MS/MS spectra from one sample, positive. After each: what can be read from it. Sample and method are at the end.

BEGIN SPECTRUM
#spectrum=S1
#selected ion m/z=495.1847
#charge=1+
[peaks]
(495.1828,100.0) <C22H32NaO11+ (precursor)>|(451.1932,43.3) <C21H32NaO9+ (loss of CO2)>|(409.1824,10.5) <C19H30NaO8+ (loss of C3H2O3)>|(247.1300,5.7) <C13H20NaO3+>|(433.1831,2.0) <C21H30NaO8+ (loss of CH2O3)>
(365.1940,1.8) <C18H30NaO6+>
END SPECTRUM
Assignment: Likely formula C22H32O11 ([M+Na]+, ion C22H32NaO11+). Elutes at 4.7 min.

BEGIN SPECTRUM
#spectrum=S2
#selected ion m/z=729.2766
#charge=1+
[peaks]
(339.1224,100.0) <C20H19O5+>|(153.0545,63.1) <C8H9O3+>|(307.0954,34.8) <C19H15O4+>|(351.1224,33.6) <C21H19O5+>|(167.0702,22.3) <C9H11O3+>
(341.1378,11.9) <C20H21O5+>|(147.0438,8.0) <C9H7O2+>|(187.0755,7.8) <C12H11O2+>|(229.0857,7.7) <C14H13O3+>|(319.0954,7.2) <C20H15O4+>
(309.1123,6.7) <C19H17O4+>|(216.0780,6.6)|(323.1277,6.2) <C20H19O4+>|(353.1367,6.1)|(175.0748,6.0) <C11H11O2+>
(321.1127,5.5) <C20H17O4+>|(161.0594,5.0) <C10H9O2+>|(334.8568,4.2)
END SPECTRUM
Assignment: Ion formula C37H45O15+; adduct and structure open. Elutes at 4.8 min.

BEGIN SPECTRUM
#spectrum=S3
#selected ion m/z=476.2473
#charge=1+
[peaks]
(145.0493,100.0) <C6H9O4+>|(133.0494,96.9) <C5H9O4+>|(165.0908,81.0) <C10H13O2+>|(73.0290,76.4) <C3H5O2+>|(85.0288,75.6) <C4H5O2+>
(115.0391,61.2) <C5H7O3+>|(97.0287,61.0) <C5H5O2+>|(127.0389,51.1) <C6H7O3+>|(163.0599,29.8) <C6H11O5+>|(259.0808,22.4) <C11H15O7+>
(241.0702,22.3) <C11H13O6+>|(223.0597,15.6) <C11H11O5+>|(69.0341,13.9) <C4H5O+>|(261.1118,12.2) <C15H17O4+>|(150.0759,10.2) <C5H12NO4+>
(243.1013,7.6) <C15H15O3+>|(180.0864,7.4) <C6H14NO5+>|(295.1019,7.4) <C11H19O9+>|(277.0917,6.2) <C11H17O8+>|(137.0596,6.1) <C8H9O2+>
(189.0910,5.4) <C12H13O2+>|(109.0286,5.3) <C6H5O2+>
END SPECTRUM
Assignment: Likely formula C22H34O10 ([M+NH4]+, ion C22H38NO10+). Elutes at 4.8 min.

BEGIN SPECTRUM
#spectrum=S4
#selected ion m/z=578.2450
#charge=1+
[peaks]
(233.1169,100.0) <C14H17O3+>|(251.1273,68.7) <C14H19O4+>|(269.1380,51.8) <C14H21O5+>|(143.0701,39.0) <C7H11O3+>|(215.1064,36.0) <C14H15O2+>
(205.1220,29.2) <C13H17O2+>|(163.1115,28.1) <C11H15O+>|(191.1063,26.1) <C12H15O2+>|(173.0960,21.2) <C12H13O+>|(125.0596,19.2) <C7H9O2+>
(187.1115,17.7) <C13H15O+>|(127.0392,9.2) <C6H7O3+>|(209.1173,7.0) <C12H17O3+>|(145.1008,6.6) <C11H13+>|(151.0756,5.6) <C9H11O2+>
(85.0288,5.6) <C4H5O2+>|(227.1275,5.6) <C12H19O4+>|(157.0860,5.4) <C8H13O3+>|(189.1267,4.9) <C13H17O+>|(223.1326,4.5) <C13H19O3+>
(147.1168,4.4) <C11H15+>|(159.1166,4.3) <C12H15+>
END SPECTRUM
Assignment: Likely formula C25H36O14 ([M+NH4]+, ion C25H40NO14+). Elutes at 4.9 min.

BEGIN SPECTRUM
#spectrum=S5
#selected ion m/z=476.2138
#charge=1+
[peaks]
(165.0909,100.0) <C10H13O2+>|(115.0391,67.4) <C5H7O3+>|(73.0290,65.4) <C3H5O2+>|(97.0288,48.1) <C5H5O2+>|(85.0289,37.2) <C4H5O2+>
(145.0495,31.9) <C6H9O4+>|(127.0390,21.4) <C6H7O3+>|(133.0496,19.1) <C5H9O4+>|(57.0343,15.6) <C3H5O+>|(69.0342,12.5) <C4H5O+>
(137.0596,8.4)|(61.0292,7.6) <C2H5O2+>|(163.0595,7.4) <C6H11O5+>|(144.0657,7.0)|(150.0758,6.5) <C5H12NO4+>
(241.0699,6.1) <C11H13O6+>|(180.0865,5.9) <C6H14NO5+>|(162.0755,5.0)|(223.0596,4.8) <C11H11O5+>|(133.0646,4.4)
END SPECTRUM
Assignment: Level 3: related to the [M+NH4]+ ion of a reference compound, CC(C)=CCc1cc(OC2OC(COC3OCC(O)(CO)C3O)C(O)C(O)C2O)ccc1O, with -CH2 (-14.0157 Da). That gives C21H30O11 ([M+NH4]+). Treat the relationship as a lead only. Elutes at 4.9 min.

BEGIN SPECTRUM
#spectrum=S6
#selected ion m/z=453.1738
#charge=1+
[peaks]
(453.1723,100.0) <C20H30NaO10+ (precursor)>|(291.1198,20.4) <C14H20NaO5+>|(409.1827,20.3) <C19H30NaO8+ (loss of CO2)>|(203.0524,19.2) <C6H12NaO6+>|(247.1300,6.9) <C13H20NaO3+>
(229.1198,2.7) <C13H18NaO2+>|(273.1089,1.8) <C14H18NaO4+>|(185.0418,1.1) <C6H10NaO5+>
END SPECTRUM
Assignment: Ion formula C20H30NaO10+; adduct and structure open. Elutes at 4.9 min.

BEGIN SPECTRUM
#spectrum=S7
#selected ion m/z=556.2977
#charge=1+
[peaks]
(179.1429,100.0) <C12H19O+>|(197.1534,68.3) <C12H21O2+>|(163.0599,50.0) <C6H11O5+>|(161.1324,39.1) <C12H17+>|(215.1639,36.8) <C12H23O3+>
(145.0493,24.0) <C6H9O4+>|(85.0289,23.2) <C4H5O2+>|(91.0393,18.9) <C3H7O3+>|(127.0387,17.0) <C6H7O3+>|(147.0441,16.8) <C9H7O2+>
(97.0284,7.3) <C5H5O2+>|(137.1326,6.2) <C10H17+>|(95.0859,4.9) <C7H11+>|(99.0808,4.9) <C6H11O+>|(105.0706,4.7) <C8H9+>
(119.0853,4.7) <C9H11+>|(133.1009,4.5) <C10H13+>|(69.0704,4.5) <C5H9+>|(61.0292,4.4) <C2H5O2+>|(109.0294,4.4) <C6H5O2+>
(148.0480,4.3)|(257.1828,4.1)
END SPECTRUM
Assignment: Likely formula C24H42O13 ([M+NH4]+, ion C24H46NO13+). Elutes at 4.9 min.

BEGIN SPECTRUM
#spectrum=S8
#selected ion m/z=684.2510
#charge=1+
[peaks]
(205.0857,100.0) <C12H13O3+>|(265.1066,38.7) <C14H17O5+>|(235.0959,28.9) <C13H15O4+>|(217.0857,22.0) <C13H13O3+>|(127.0388,20.4) <C6H7O3+>
(167.0701,20.2) <C9H11O3+>|(383.1487,18.4) <C22H23O6+>|(401.1592,17.7) <C22H25O7+>|(85.0288,15.2) <C4H5O2+>|(173.0601,13.4) <C11H9O2+>
(330.1104,13.3) <C18H18O6+•>|(247.0962,9.2) <C14H15O4+>|(105.0183,9.1) <C3H5O4+>|(365.0554,8.6) <C9H17O15+>|(351.1225,7.0) <C21H19O5+>
(219.1003,6.6)|(109.0288,5.9) <C6H5O2+>|(323.1298,4.7) <C20H19O4+>|(231.0491,4.6) <C9H11O7+>|(81.0335,4.5) <C5H5O+>
(624.6619,4.5)|(145.0493,4.4) <C6H9O4+>
END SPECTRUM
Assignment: Likely formula C31H38O16 ([M+NH4]+, ion C31H42NO16+). Likely class: Lignan glycosides. Elutes at 5.0 min.
Structure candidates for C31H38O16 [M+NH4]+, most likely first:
- COc1cc(C2OCC3C(c4cc(OC)c(OC5OC(COC(=O)CC(=O)O)C(O)C(O)C5O)c(OC)c4)OCC23)cc(OC)c1O (in silico) 0.22
- something else 0.78

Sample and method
Organism: Euonymus atropurpureus
Acquired on: Orbitrap Fusion
Material: leaf
Setting: botanical garden, adult live plants
Title: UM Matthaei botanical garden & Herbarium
